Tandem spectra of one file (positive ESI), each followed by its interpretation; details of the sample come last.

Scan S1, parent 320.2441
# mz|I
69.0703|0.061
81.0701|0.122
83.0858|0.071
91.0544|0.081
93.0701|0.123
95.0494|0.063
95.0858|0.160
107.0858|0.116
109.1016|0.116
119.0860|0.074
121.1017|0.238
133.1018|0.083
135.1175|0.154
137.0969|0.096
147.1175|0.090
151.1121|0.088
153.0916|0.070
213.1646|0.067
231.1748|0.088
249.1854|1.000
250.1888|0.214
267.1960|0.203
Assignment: Likely formula C16H30O5 ([M+NH4]+, ion C16H34NO5+). Retention 228 s.
Peak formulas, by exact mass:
69.0703 C5H9+
81.0701 C6H9+
83.0858 C6H11+
91.0544 C7H7+
93.0701 C7H9+
95.0494 C6H7O+
95.0858 C7H11+
107.0858 C8H11+
109.1016 C8H13+
119.0860 C9H11+
121.1017 C9H13+
133.1018 C10H13+
135.1175 C10H15+
137.0969 C9H13O+
147.1175 C11H15+
151.1121 C10H15O+
153.0916 C9H13O2+
231.1748 C16H23O+ (H11NO4 lost)
249.1854 C16H25O2+ (H9NO3 lost)
267.1960 C16H27O3+ (2 H2O + NH3 lost)

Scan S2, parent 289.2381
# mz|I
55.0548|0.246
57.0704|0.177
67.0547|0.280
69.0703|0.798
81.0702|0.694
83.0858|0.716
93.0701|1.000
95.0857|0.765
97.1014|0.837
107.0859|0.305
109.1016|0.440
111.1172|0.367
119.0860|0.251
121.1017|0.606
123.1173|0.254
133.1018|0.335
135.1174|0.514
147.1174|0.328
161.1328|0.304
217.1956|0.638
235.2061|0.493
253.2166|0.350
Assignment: Likely formula C16H32O4 ([M+H]+, ion C16H33O4+). Retention 232 s.
Peak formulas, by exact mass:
55.0548 C4H7+
57.0704 C4H9+
67.0547 C5H7+
69.0703 C5H9+
81.0702 C6H9+
83.0858 C6H11+
93.0701 C7H9+
95.0857 C7H11+
97.1014 C7H13+
107.0859 C8H11+
109.1016 C8H13+
111.1172 C8H15+
119.0860 C9H11+
121.1017 C9H13+
123.1173 C9H15+
133.1018 C10H13+
135.1174 C10H15+
147.1174 C11H15+
217.1956 C16H25+ (H8O4 lost)
235.2061 C16H27O+ (3 H2O lost)
253.2166 C16H29O2+ (2 H2O lost)

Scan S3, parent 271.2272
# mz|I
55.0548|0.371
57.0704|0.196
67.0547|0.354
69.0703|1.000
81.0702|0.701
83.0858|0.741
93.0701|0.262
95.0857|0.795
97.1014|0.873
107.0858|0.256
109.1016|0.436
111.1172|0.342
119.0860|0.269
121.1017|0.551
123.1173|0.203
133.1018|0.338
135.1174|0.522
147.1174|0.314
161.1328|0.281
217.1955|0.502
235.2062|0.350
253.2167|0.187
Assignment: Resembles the [M+H]+ spectrum of 16-hydroxypalmitic acid (O=C(O)CCCCCCCCCCCCCCCO, m/z 273.2424); the precursor differs by -H2. 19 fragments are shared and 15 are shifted. Formula C16H30O3, [M+H]+. Most simply two fewer hydrogens (one more ring or double bond), position undetermined. The scaffold is a hypothesis. Retention 232 s.
Peak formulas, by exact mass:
55.0548 C4H7+
57.0704 C4H9+
67.0547 C5H7+
69.0703 C5H9+
81.0702 C6H9+
83.0858 C6H11+
93.0701 C7H9+
95.0857 C7H11+
97.1014 C7H13+
107.0858 C8H11+
109.1016 C8H13+
111.1172 C8H15+
119.0860 C9H11+
121.1017 C9H13+
123.1173 C9H15+
133.1018 C10H13+
135.1174 C10H15+
147.1174 C11H15+
217.1955 C16H25+ (3 H2O lost)
235.2062 C16H27O+ (2 H2O lost)
253.2167 C16H29O2+ (H2O lost)

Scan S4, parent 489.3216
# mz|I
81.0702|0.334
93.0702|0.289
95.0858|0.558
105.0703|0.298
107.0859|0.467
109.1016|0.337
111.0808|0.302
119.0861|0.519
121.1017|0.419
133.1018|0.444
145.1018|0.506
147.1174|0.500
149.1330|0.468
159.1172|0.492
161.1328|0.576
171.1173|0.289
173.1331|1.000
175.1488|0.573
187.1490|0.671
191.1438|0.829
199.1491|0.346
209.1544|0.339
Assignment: Likely formula C29H44O6 ([M+H]+, ion C29H45O6+). Retention 234 s.
Ranked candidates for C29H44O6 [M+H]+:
CC1(C)CCC2(C(=O)O)CCC3=C(CCC4C3(C)CCC3C4(C)CC(O)C(O)C3(C)C(=O)O)C2C1, p=16%
other, p=84%
Peak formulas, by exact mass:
81.0702 C6H9+
93.0702 C7H9+
95.0858 C7H11+
105.0703 C8H9+
107.0859 C8H11+
109.1016 C8H13+
111.0808 C7H11O+
119.0861 C9H11+
121.1017 C9H13+
133.1018 C10H13+
145.1018 C11H13+
147.1174 C11H15+
149.1330 C11H17+
159.1172 C12H15+
161.1328 C12H17+
171.1173 C13H15+
173.1331 C13H17+
175.1488 C13H19+
187.1490 C14H19+
191.1438 C13H19O+
199.1491 C15H19+
209.1544 C13H21O2+

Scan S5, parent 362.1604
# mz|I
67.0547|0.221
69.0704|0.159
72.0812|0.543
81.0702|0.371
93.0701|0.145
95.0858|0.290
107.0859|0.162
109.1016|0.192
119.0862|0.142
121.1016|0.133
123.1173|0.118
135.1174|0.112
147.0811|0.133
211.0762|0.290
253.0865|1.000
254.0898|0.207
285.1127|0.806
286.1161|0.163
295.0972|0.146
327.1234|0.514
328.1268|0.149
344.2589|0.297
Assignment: Composition C19H24NO6+; not identified further. Retention 235 s.
Peak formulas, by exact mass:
67.0547 C5H7+
69.0704 C5H9+
81.0702 C6H9+
93.0701 C7H9+
95.0858 C7H11+
107.0859 C8H11+
109.1016 C8H13+
119.0862 C9H11+
121.1016 C9H13+
123.1173 C9H15+
135.1174 C10H15+
147.0811 C10H11O+
211.0762 C14H11O2+
253.0865 C16H13O3+
285.1127 C17H17O4+ (C2H7NO2 lost)
295.0972 C18H15O4+ (CH9NO2 lost)
327.1234 C19H19O5+ (H2O + NH3 lost)

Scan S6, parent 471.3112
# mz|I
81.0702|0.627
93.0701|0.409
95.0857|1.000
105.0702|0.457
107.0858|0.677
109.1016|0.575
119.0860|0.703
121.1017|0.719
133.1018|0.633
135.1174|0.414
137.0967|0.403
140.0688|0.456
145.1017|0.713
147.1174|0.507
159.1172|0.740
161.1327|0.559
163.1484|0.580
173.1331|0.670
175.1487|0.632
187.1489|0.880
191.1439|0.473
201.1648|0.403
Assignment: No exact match. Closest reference: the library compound, CC1(C(=O)O)CCC2(C)CCC3(C)C(=C2C1)CC(=O)C1C2(C)CCC(=O)C(C)(C)C2CCC13C ([M+H]+ 469.3312), shifted by +1.9793 (+O -CH2). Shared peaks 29, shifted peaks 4. So [M+H]+ of C29H42O5. Treat the relationship as a lead only. Retention 236 s.
Peak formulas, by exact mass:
81.0702 C6H9+
93.0701 C7H9+
95.0857 C7H11+
105.0702 C8H9+
107.0858 C8H11+
109.1016 C8H13+
119.0860 C9H11+
121.1017 C9H13+
133.1018 C10H13+
135.1174 C10H15+
137.0967 C9H13O+
145.1017 C11H13+
147.1174 C11H15+
159.1172 C12H15+
161.1327 C12H17+
163.1484 C12H19+
173.1331 C13H17+
175.1487 C13H19+
187.1489 C14H19+
191.1439 C13H19O+

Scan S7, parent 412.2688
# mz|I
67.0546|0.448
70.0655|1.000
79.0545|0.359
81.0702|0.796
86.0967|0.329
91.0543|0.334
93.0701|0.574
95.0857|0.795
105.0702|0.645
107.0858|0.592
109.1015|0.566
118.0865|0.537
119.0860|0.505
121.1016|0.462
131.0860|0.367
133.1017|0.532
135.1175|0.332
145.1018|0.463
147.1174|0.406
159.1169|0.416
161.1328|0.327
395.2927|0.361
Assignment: Composition C22H38NO6+; not identified further. Retention 244 s.
Peak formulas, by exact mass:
67.0546 C5H7+
70.0655 C4H8N+
79.0545 C6H7+
81.0702 C6H9+
86.0967 C5H12N+
91.0543 C7H7+
93.0701 C7H9+
95.0857 C7H11+
105.0702 C8H9+
107.0858 C8H11+
109.1015 C8H13+
118.0865 C5H12NO2+
119.0860 C9H11+
121.1016 C9H13+
131.0860 C10H11+
133.1017 C10H13+
135.1175 C10H15+
145.1018 C11H13+
147.1174 C11H15+
159.1169 C12H15+
161.1328 C12H17+

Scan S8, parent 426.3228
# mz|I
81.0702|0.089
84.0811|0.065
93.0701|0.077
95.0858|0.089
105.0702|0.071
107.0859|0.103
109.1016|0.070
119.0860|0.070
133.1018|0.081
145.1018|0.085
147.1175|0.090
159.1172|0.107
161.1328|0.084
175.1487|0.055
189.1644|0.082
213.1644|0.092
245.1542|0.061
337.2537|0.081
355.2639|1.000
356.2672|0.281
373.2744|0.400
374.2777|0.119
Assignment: Composition C24H44NO5+; not identified further. Likely class: Steroids and steroid derivatives. Retention 254 s.
Peak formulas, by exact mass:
81.0702 C6H9+
93.0701 C7H9+
95.0858 C7H11+
105.0702 C8H9+
107.0859 C8H11+
109.1016 C8H13+
119.0860 C9H11+
133.1018 C10H13+
145.1018 C11H13+
147.1175 C11H15+
159.1172 C12H15+
161.1328 C12H17+
175.1487 C13H19+
189.1644 C14H21+
213.1644 C16H21+
337.2537 C24H33O+ (H11NO4 lost)
355.2639 C24H35O2+ (H9NO3 lost)
373.2744 C24H37O3+ (2 H2O + NH3 lost)

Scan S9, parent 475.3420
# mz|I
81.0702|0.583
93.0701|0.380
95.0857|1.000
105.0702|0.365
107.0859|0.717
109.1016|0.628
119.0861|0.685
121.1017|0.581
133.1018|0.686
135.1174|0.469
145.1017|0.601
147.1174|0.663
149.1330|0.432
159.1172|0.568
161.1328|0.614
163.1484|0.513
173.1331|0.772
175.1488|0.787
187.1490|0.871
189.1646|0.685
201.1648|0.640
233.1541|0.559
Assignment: Composition C29H47O5+; not identified further. Likely class: Prenol lipids. Retention 257 s.
Peak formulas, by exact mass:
81.0702 C6H9+
93.0701 C7H9+
95.0857 C7H11+
105.0702 C8H9+
107.0859 C8H11+
109.1016 C8H13+
119.0861 C9H11+
121.1017 C9H13+
133.1018 C10H13+
135.1174 C10H15+
145.1017 C11H13+
147.1174 C11H15+
149.1330 C11H17+
159.1172 C12H15+
161.1328 C12H17+
163.1484 C12H19+
173.1331 C13H17+
175.1488 C13H19+
187.1490 C14H19+
189.1646 C14H21+
201.1648 C15H21+
233.1541 C15H21O2+

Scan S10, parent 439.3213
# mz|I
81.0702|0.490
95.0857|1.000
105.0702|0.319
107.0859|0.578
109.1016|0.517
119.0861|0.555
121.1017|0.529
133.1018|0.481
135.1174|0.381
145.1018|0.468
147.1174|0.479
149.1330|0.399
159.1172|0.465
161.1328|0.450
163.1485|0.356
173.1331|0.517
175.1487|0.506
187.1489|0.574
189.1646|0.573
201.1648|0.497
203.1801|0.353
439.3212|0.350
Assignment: Composition C29H43O3+; not identified further. Retention 257 s.
Peak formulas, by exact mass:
81.0702 C6H9+
95.0857 C7H11+
105.0702 C8H9+
107.0859 C8H11+
109.1016 C8H13+
119.0861 C9H11+
121.1017 C9H13+
133.1018 C10H13+
135.1174 C10H15+
145.1018 C11H13+
147.1174 C11H15+
149.1330 C11H17+
159.1172 C12H15+
161.1328 C12H17+
163.1485 C12H19+
173.1331 C13H17+
175.1487 C13H19+
187.1489 C14H19+
189.1646 C14H21+
201.1648 C15H21+
203.1801 C15H23+
439.3212 precursor

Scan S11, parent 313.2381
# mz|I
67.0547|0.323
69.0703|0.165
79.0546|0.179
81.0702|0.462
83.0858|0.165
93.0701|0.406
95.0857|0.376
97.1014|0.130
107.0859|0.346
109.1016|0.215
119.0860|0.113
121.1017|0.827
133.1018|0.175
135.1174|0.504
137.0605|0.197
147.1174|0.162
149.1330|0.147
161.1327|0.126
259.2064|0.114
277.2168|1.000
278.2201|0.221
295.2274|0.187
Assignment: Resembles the [M+H-H2O]+ spectrum of FA 18:2;O3 (m/z 311.2217); the precursor differs by +H2. (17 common, 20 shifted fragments) That gives C18H33O4+. Suggests two more hydrogens (a reduced form). The formula is firmer than the structure. Retention 260 s.
Peak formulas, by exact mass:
67.0547 C5H7+
69.0703 C5H9+
79.0546 C6H7+
81.0702 C6H9+
83.0858 C6H11+
93.0701 C7H9+
95.0857 C7H11+
97.1014 C7H13+
107.0859 C8H11+
109.1016 C8H13+
119.0860 C9H11+
121.1017 C9H13+
133.1018 C10H13+
135.1174 C10H15+
147.1174 C11H15+
149.1330 C11H17+
161.1327 C12H17+
259.2064 C18H27O+ (3 H2O lost)
277.2168 C18H29O2+ (2 H2O lost)
295.2274 C18H31O3+ (H2O lost)

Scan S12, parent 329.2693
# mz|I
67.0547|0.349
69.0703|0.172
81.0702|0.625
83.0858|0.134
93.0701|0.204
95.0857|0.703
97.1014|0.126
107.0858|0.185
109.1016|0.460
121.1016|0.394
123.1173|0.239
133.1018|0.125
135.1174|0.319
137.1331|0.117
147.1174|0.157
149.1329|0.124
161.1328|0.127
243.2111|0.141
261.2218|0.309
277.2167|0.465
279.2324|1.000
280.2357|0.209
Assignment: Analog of 8-hydroxy-8-(3-octyloxiran-2-yl)octanoic acid (CCCCCCCCC1OC1C(O)CCCCCCC(=O)O); mass difference +14.0157, +CH2. (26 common, 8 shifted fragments) So [M+H]+ of C19H36O4. Treat the relationship as a lead only. Retention 261 s.
Peak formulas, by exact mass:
81.0702 C6H9+
83.0858 C6H11+
93.0701 C7H9+
95.0857 C7H11+
97.1014 C7H13+
107.0858 C8H11+
109.1016 C8H13+
121.1016 C9H13+
123.1173 C9H15+
133.1018 C10H13+
135.1174 C10H15+
137.1331 C10H17+
147.1174 C11H15+
149.1329 C11H17+
161.1328 C12H17+
243.2111 C18H27+ (CH10O4 lost)
261.2218 C18H29O+ (CH8O3 lost)
279.2324 C18H31O2+ (CH6O2 lost)

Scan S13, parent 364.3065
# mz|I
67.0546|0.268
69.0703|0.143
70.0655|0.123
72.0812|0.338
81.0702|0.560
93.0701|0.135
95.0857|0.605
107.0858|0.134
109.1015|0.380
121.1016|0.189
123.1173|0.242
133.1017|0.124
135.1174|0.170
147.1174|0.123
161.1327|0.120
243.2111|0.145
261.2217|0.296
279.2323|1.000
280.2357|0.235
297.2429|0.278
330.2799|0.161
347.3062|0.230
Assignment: Composition C19H42NO5+; not identified further. Likely class: Fatty Acyls. Retention 261 s.
Peak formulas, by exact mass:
67.0546 C5H7+
69.0703 C5H9+
81.0702 C6H9+
93.0701 C7H9+
95.0857 C7H11+
107.0858 C8H11+
109.1015 C8H13+
121.1016 C9H13+
123.1173 C9H15+
133.1017 C10H13+
135.1174 C10H15+
147.1174 C11H15+
161.1327 C12H17+
261.2217 C18H29O+
279.2323 C18H31O2+ (CH11NO3 lost)
297.2429 C18H33O3+ (CH9NO2 lost)

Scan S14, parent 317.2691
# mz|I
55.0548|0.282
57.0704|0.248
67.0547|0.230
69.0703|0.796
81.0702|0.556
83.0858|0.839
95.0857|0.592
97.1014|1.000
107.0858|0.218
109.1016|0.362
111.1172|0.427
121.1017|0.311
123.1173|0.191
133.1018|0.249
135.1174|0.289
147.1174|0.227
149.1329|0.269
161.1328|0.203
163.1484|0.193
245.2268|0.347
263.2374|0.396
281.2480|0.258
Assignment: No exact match. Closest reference: 8-hydroxy-8-(3-octyloxiran-2-yl)octanoic acid, CCCCCCCCC1OC1C(O)CCCCCCC(=O)O ([M+H]+ 315.2530), shifted by +2.0157 (+H2). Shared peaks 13, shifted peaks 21. Ion C18H37O4+, neutral C18H36O4. The formula is firmer than the structure. Retention 266 s.
Peak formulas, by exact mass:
81.0702 C6H9+
83.0858 C6H11+
95.0857 C7H11+
97.1014 C7H13+
107.0858 C8H11+
109.1016 C8H13+
111.1172 C8H15+
121.1017 C9H13+
123.1173 C9H15+
133.1018 C10H13+
135.1174 C10H15+
147.1174 C11H15+
149.1329 C11H17+
161.1328 C12H17+
163.1484 C12H19+
245.2268 C18H29+ (H8O4 lost)
263.2374 C18H31O+ (3 H2O lost)
281.2480 C18H33O2+ (2 H2O lost)

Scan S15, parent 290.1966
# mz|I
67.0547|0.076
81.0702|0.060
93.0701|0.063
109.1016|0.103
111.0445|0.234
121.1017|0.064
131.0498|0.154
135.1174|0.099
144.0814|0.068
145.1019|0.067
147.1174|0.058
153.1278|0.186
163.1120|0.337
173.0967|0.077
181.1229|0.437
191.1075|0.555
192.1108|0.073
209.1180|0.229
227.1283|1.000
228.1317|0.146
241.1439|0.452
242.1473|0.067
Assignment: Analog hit: 4-Oxododecanedioic acid | O=C(O)CCCCCCCC(=O)CCC(=O)O | [M+NH4]+ | delta +28.0313 | +C2H4. 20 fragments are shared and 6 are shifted. Formula C14H24O5, [M+NH4]+. The link is tentative. Retention 267 s.
Peak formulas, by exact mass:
93.0701 C7H9+
109.1016 C8H13+
111.0445 C6H7O2+
121.1017 C9H13+
135.1174 C10H15+
145.1019 C11H13+
147.1174 C11H15+
153.1278 C10H17O+
163.1120 C11H15O+
173.0967 C12H13O+
181.1229 C11H17O2+
191.1075 C12H15O2+ (C2H13NO3 lost)
209.1180 C12H17O3+ (C2H11NO2 lost)
227.1283 C12H19O4+ (C2H9NO lost)

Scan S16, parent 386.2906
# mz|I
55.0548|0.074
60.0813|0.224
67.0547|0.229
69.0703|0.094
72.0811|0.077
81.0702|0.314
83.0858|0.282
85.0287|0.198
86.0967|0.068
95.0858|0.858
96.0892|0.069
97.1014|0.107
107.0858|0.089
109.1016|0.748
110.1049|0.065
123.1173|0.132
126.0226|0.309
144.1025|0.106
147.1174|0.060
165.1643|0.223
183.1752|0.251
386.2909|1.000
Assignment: Composition C21H40NO5+; not identified further. Retention 268 s.
Peak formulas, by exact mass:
55.0548 C4H7+
60.0813 C3H10N+
67.0547 C5H7+
69.0703 C5H9+
72.0811 C4H10N+
81.0702 C6H9+
83.0858 C6H11+
85.0287 C4H5O2+
86.0967 C5H12N+
95.0858 C7H11+
97.1014 C7H13+
107.0858 C8H11+
109.1016 C8H13+
123.1173 C9H15+
144.1025 C7H14NO2+
147.1174 C11H15+
165.1643 C12H21+
183.1752 C12H23O+
386.2909 precursor

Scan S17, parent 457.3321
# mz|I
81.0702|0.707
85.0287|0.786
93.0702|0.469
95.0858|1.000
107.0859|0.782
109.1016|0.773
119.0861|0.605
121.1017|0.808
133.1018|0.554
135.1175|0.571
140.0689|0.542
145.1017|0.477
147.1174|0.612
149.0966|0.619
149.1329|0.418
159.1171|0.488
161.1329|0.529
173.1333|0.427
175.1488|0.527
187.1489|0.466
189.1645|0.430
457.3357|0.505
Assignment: Not annotated. Retention 269 s.

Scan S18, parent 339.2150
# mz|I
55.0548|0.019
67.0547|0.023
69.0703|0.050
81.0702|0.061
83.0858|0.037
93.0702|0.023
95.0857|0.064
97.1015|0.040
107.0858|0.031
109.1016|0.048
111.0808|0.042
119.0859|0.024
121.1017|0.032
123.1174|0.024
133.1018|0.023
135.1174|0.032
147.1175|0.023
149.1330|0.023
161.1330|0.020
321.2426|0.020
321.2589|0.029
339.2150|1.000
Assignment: Likely formula C17H32O5 ([M+Na]+, ion C17H32NaO5+). Likely class: Fatty Acyls. This ion alone may not settle the call. Retention 269 s.
Peak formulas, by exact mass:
55.0548 C4H7+
67.0547 C5H7+
69.0703 C5H9+
81.0702 C6H9+
83.0858 C6H11+
93.0702 C7H9+
95.0857 C7H11+
97.1015 C7H13+
107.0858 C8H11+
109.1016 C8H13+
111.0808 C7H11O+
119.0859 C9H11+
121.1017 C9H13+
123.1174 C9H15+
133.1018 C10H13+
135.1174 C10H15+
147.1175 C11H15+
149.1330 C11H17+
161.1330 C12H17+
339.2150 precursor

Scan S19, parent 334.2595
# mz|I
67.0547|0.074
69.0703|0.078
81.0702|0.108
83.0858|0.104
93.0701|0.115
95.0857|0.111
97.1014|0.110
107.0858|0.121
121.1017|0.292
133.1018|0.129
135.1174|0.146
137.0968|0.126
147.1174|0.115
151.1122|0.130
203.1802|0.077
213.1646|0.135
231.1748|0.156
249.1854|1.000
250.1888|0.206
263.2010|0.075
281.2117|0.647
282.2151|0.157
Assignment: Likely formula C17H32O5 ([M+NH4]+, ion C17H36NO5+). Likely class: Fatty Acyls. Retention 269 s.
Peak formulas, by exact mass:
67.0547 C5H7+
69.0703 C5H9+
81.0702 C6H9+
83.0858 C6H11+
93.0701 C7H9+
95.0857 C7H11+
97.1014 C7H13+
107.0858 C8H11+
121.1017 C9H13+
133.1018 C10H13+
135.1174 C10H15+
137.0968 C9H13O+
147.1174 C11H15+
151.1122 C10H15O+
203.1802 C15H23+
231.1748 C16H23O+
249.1854 C16H25O2+ (CH11NO3 lost)
263.2010 C17H27O2+ (H9NO3 lost)
281.2117 C17H29O3+ (2 H2O + NH3 lost)

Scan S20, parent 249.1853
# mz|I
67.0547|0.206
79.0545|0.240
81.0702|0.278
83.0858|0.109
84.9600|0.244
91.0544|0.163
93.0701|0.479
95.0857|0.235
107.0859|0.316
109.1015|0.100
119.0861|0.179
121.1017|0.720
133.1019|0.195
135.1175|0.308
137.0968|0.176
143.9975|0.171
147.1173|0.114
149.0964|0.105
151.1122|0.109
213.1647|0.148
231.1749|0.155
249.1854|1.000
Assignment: Composition C16H25O2+; not identified further. May be an in-source fragment of S19. Retention 271 s.
Peak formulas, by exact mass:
67.0547 C5H7+
79.0545 C6H7+
81.0702 C6H9+
83.0858 C6H11+
91.0544 C7H7+
93.0701 C7H9+
95.0857 C7H11+
107.0859 C8H11+
109.1015 C8H13+
119.0861 C9H11+
121.1017 C9H13+
133.1019 C10H13+
135.1175 C10H15+
137.0968 C9H13O+
147.1173 C11H15+
149.0964 C10H13O+
151.1122 C10H15O+ (C6H10O lost)
213.1647 C16H21+ (2 H2O lost)
231.1749 C16H23O+ (H2O lost)
249.1854 precursor

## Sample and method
Source: Mus musculus
Instrument: Q-Exactive
Run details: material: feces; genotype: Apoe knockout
Project: ApoEKO IHC mousegut
